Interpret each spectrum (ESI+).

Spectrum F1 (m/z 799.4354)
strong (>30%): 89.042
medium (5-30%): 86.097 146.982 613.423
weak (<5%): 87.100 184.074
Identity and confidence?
No confident match or formula. Elutes at 717 s.

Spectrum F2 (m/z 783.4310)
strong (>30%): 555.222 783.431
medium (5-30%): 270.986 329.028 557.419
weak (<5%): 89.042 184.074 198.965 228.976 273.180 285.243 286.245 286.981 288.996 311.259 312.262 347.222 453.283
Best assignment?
Unassigned. Elutes at 721 s.

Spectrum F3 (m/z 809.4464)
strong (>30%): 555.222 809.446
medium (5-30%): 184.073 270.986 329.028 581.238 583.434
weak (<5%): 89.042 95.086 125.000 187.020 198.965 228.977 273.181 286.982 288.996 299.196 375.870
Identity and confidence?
No annotation. Elutes at 723 s.

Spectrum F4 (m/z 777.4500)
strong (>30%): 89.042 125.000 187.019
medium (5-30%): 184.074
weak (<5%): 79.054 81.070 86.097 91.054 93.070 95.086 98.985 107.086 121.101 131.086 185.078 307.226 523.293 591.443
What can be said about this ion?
Unassigned. Elutes at 738 s.

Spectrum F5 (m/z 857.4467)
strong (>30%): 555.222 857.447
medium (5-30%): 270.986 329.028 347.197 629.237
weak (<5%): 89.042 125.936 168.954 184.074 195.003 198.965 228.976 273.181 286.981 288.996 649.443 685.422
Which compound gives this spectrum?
Unassigned. Elutes at 745 s.

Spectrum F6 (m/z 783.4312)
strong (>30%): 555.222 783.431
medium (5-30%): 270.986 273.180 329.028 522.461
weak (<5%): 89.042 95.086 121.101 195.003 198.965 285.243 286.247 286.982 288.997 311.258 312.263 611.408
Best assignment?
No confident match or formula. Elutes at 745 s.

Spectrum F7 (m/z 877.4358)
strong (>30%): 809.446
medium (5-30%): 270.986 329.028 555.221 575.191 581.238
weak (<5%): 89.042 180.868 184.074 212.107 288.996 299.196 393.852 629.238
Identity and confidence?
No confident match or formula. Elutes at 763 s.

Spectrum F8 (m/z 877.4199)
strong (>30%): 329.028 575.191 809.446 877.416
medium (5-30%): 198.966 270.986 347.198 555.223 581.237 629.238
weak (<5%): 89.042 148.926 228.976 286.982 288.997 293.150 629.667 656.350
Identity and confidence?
Unassigned. Elutes at 768 s.

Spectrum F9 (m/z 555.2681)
strong (>30%): 198.975 [C4H9O3P2S+] 463.220 [C22H41O4P2S+ (loss of C3H8O3)] 555.268 [C25H49O7P2S+ (precursor)]
medium (5-30%): 214.990 234.996 [C4H13O5P2S+] 253.006 339.289 [C21H39O3+]
weak (<5%): 81.070 89.042 90.977 95.086 124.938 173.040 216.986 [C4H11O4P2S+] 271.016 340.293 537.255 550.635
Best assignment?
Formula C25H48O7P2S ([M+H]+), rings plus double bonds: 3. No structure assigned. Elutes at 786 s.

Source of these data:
Organism or sample type: Pseudo-nitzschia delicatissima
Mass spectrometer: Q-Exactive
Extract: unfiltered
Material: culture dissolved organic matter
Project: Pseudonitzschia Metabolomes
